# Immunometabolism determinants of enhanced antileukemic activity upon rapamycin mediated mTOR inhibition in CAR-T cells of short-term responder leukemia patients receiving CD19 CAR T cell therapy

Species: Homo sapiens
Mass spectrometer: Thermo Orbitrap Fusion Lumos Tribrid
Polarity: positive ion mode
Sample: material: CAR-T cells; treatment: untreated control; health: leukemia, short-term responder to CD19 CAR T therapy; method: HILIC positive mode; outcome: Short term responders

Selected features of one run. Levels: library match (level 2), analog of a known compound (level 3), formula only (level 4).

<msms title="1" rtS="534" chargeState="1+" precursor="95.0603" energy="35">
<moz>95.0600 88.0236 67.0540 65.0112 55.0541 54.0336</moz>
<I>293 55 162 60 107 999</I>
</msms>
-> The ion is C5H7N2+. May be an in-source fragment. Confidence 1.00.
Peak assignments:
  95.0600 = C5H7N2+ (precursor)
  55.0541 = C4H7+ (loss of CN2)
  54.0336 = C3H4N+ (loss of C2H3N)

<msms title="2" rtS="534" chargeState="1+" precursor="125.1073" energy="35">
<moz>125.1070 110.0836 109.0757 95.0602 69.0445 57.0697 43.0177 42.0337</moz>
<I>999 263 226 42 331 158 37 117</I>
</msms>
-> The ion is C7H13N2+. Likely class: Azoles. Confidence 1.00.
Peak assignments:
  125.1070 = C7H13N2+ (precursor)
  109.0757 = C6H9N2+ (loss of CH4)
  95.0602 = C5H7N2+ (loss of C2H6)
  69.0445 = C3H5N2+ (loss of C4H8)
  57.0697 = C4H9+ (loss of C3H4N2)
  42.0337 = C2H4N+ (loss of C5H9N)

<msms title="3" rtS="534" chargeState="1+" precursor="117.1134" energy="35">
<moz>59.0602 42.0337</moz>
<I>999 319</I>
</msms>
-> The ion is C4H13N4+. Confidence 1.00.
Peak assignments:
  59.0602 = C2H7N2+ (loss of C2H6N2)
  42.0337 = C2H4N+ (loss of C2H9N3)

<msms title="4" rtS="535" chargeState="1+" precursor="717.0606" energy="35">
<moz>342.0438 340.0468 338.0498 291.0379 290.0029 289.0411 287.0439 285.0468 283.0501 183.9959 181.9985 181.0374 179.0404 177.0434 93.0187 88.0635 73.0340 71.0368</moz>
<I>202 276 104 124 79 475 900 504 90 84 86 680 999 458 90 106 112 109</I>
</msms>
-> No confident match or formula.

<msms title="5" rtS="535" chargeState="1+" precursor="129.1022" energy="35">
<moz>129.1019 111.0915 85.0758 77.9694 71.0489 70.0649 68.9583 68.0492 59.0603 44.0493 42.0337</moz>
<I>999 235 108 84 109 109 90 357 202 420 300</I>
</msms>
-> C6H13N2O+; most likely C6H12N2O as [M+H]+. No structure assigned. Confidence 0.83.
Candidates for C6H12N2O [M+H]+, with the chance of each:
  0.10 CC1=NC(C)CC(O)N1 (in silico)
  0.04 N-ethenyl-2-hydroxy-N'-methylpropanimidamide, C=CNC(=NC)C(C)O
  0.86 something else
Peak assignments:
  129.1019 = C6H13N2O+ (precursor)
  111.0915 = C6H11N2+ (loss of H2O)
  85.0758 = C4H9N2+ (loss of C2H4O)
  71.0489 = C4H7O+ (loss of C2H6N2)
  70.0649 = C4H8N+ (loss of C2H5NO)
  68.0492 = C4H6N+ (loss of C2H7NO)
  59.0603 = C2H7N2+ (loss of C4H6O)
  44.0493 = C2H6N+ (loss of C4H7NO)
  42.0337 = C2H4N+ (loss of C4H9NO)

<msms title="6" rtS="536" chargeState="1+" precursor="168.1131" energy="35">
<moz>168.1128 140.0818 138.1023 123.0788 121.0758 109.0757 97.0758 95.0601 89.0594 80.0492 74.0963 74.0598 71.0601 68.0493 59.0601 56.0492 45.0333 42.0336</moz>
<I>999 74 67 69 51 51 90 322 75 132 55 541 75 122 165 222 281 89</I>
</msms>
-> The ion is C8H14N3O+. Confidence 0.96.
Peak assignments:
  168.1128 = C8H14N3O+ (precursor)
  140.0818 = C6H10N3O+ (loss of C2H4)
  138.1023 = C7H12N3+ (loss of CH2O)
  123.0788 = C6H9N3+•
  121.0758 = C7H9N2+ (loss of CH5NO)
  109.0757 = C6H9N2+ (loss of C2H5NO)
  97.0758 = C5H9N2+ (loss of C3H5NO)
  95.0601 = C5H7N2+ (loss of C3H7NO)
  80.0492 = C5H6N+ (loss of C3H8N2O)
  74.0963 = C4H12N+ (loss of C4H2N2O)
  74.0598 = C3H8NO+ (loss of C5H6N2)
  71.0601 = C3H7N2+ (loss of C5H7NO)
  68.0493 = C4H6N+
  59.0601 = C2H7N2+
  56.0492 = C3H6N+
  45.0333 = C2H5O+
  42.0336 = C2H4N+

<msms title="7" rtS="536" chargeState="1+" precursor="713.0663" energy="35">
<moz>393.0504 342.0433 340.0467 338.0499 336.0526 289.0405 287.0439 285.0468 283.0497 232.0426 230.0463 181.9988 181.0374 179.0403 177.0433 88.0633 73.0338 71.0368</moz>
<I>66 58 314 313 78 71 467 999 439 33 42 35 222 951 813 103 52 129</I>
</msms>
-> No annotation.

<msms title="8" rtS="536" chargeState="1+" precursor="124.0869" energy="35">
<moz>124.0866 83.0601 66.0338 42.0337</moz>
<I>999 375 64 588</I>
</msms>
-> The ion is C6H10N3+. Confidence 0.98.
Peak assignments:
  124.0866 = C6H10N3+ (precursor)
  83.0601 = C4H7N2+ (loss of C2H3N)
  66.0338 = C4H4N+ (loss of C2H6N2)
  42.0337 = C2H4N+ (loss of C4H6N2)

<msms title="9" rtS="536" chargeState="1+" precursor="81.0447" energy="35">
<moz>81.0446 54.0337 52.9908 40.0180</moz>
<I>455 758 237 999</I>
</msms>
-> The ion is C4H5N2+. Confidence 0.98.
Peak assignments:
  81.0446 = C4H5N2+ (precursor)
  54.0337 = C3H4N+ (loss of HCN)
  40.0180 = C2H2N+ (loss of C2H3N)

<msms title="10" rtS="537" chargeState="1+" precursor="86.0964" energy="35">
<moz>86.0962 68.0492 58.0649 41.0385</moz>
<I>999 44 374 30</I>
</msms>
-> The ion is C5H12N+. Confidence 1.00.
Peak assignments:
  86.0962 = C5H12N+ (precursor)
  58.0649 = C3H8N+ (loss of C2H4)
  41.0385 = C3H5+ (loss of C2H7N)

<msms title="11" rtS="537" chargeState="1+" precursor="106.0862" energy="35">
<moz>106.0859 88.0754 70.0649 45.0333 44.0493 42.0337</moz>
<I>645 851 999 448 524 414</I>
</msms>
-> C4H11NO2, seen as [M+H]+. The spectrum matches Diethanolamine, OCCNCCO (MSI level 2). A positional isomer or stereoisomer could give the same spectrum. Belongs to Organonitrogen compounds.
Peak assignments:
  106.0859 = C4H12NO2+ (precursor)
  88.0754 = C4H10NO+ (loss of H2O)
  70.0649 = C4H8N+ (loss of 2 H2O)
  45.0333 = C2H5O+ (loss of C2H7NO)
  44.0493 = C2H6N+ (loss of C2H6O2)
  42.0337 = C2H4N+ (loss of C2H8O2)

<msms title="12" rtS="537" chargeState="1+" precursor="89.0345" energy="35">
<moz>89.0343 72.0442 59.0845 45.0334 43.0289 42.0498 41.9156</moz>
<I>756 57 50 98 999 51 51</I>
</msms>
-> C2H5N2O2+; most likely C2H4N2O2 as [M+H]+. No structure assigned. Likely class: Carboxylic acids and derivatives. Confidence 0.98.

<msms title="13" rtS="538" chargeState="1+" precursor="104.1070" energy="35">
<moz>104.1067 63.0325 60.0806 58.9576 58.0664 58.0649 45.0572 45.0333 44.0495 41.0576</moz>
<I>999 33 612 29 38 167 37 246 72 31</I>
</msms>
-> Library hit: Choline; C5H14NO; [M]+; C[N+](C)(C)CCO. Regioisomers cannot be ruled out by MS2. Class: Organic nitrogen compounds > Organonitrogen compounds.
Peak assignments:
  104.1067 = C5H14NO+ (precursor)
  60.0806 = C3H10N+ protonated trimethylamine
  58.0649 = C3H8N+ dimethyliminium
  45.0333 = C2H5O+ (loss of C3H9N)
  44.0495 = C2H6N+ (loss of C3H8O)

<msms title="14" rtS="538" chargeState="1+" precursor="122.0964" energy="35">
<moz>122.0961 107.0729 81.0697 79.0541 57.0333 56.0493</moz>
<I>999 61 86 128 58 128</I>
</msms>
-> The ion is C8H12N+. Likely class: Pyridines and derivatives. Confidence 1.00.
Peak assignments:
  122.0961 = C8H12N+ (precursor)
  107.0729 = C7H9N+•
  81.0697 = C6H9+ (loss of C2H3N)
  79.0541 = C6H7+ (loss of C2H5N)
  56.0493 = C3H6N+ (loss of C5H6)

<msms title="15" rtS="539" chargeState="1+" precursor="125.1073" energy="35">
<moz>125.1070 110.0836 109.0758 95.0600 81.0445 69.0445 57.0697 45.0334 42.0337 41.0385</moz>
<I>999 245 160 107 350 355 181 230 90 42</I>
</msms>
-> The ion is C7H13N2+. Likely class: Azoles. Confidence 1.00.
Peak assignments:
  125.1070 = C7H13N2+ (precursor)
  109.0758 = C6H9N2+ (loss of CH4)
  95.0600 = C5H7N2+ (loss of C2H6)
  81.0445 = C4H5N2+ (loss of C3H8)
  69.0445 = C3H5N2+ (loss of C4H8)
  57.0697 = C4H9+ (loss of C3H4N2)
  42.0337 = C2H4N+ (loss of C5H9N)
  41.0385 = C3H5+ (loss of C4H8N2)

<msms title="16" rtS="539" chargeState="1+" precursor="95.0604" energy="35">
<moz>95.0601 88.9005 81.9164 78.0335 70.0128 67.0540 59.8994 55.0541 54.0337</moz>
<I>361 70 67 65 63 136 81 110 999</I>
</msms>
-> The ion is C5H7N2+. Confidence 1.00.
Peak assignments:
  95.0601 = C5H7N2+ (precursor)
  78.0335 = C5H4N+ (loss of NH3)
  55.0541 = C4H7+ (loss of CN2)
  54.0337 = C3H4N+ (loss of C2H3N)

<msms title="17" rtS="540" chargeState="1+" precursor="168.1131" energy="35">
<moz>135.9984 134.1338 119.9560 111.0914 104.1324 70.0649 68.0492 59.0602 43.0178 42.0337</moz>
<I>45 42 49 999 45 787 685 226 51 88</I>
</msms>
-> The ion is C8H14N3O+. Confidence 0.99.
Peak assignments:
  111.0914 = C6H11N2+ (loss of C2H3NO)
  70.0649 = C4H8N+ (loss of C4H6N2O)
  68.0492 = C4H6N+
  59.0602 = C2H7N2+
  43.0178 = C2H3O+
  42.0337 = C2H4N+

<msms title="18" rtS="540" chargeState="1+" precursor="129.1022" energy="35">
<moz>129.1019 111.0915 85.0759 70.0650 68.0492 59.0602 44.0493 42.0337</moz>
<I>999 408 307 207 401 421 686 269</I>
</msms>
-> C6H13N2O+; most likely C6H12N2O as [M+H]+. No structure assigned. Confidence 0.83.
Candidates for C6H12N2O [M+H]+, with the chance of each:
  0.10 CC1=NC(C)CC(O)N1 (in silico)
  0.04 N-ethenyl-2-hydroxy-N'-methylpropanimidamide, C=CNC(=NC)C(C)O
  0.86 something else
Peak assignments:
  129.1019 = C6H13N2O+ (precursor)
  111.0915 = C6H11N2+ (loss of H2O)
  85.0759 = C4H9N2+ (loss of C2H4O)
  70.0650 = C4H8N+ (loss of C2H5NO)
  68.0492 = C4H6N+ (loss of C2H7NO)
  59.0602 = C2H7N2+ (loss of C4H6O)
  44.0493 = C2H6N+ (loss of C4H7NO)
  42.0337 = C2H4N+ (loss of C4H9NO)

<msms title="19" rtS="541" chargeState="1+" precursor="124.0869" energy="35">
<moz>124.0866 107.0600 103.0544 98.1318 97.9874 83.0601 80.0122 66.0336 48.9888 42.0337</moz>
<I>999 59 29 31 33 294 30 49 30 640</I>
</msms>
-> The ion is C6H10N3+. Confidence 1.00.
Peak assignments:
  124.0866 = C6H10N3+ (precursor)
  107.0600 = C6H7N2+ (loss of NH3)
  83.0601 = C4H7N2+ (loss of C2H3N)
  66.0336 = C4H4N+ (loss of C2H6N2)
  42.0337 = C2H4N+ (loss of C4H6N2)

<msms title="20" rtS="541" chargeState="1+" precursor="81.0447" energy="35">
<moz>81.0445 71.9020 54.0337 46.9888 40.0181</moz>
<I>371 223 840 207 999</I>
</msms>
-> The ion is C4H5N2+. Confidence 1.00.
Peak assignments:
  81.0445 = C4H5N2+ (precursor)
  54.0337 = C3H4N+ (loss of HCN)
  40.0181 = C2H2N+ (loss of C2H3N)
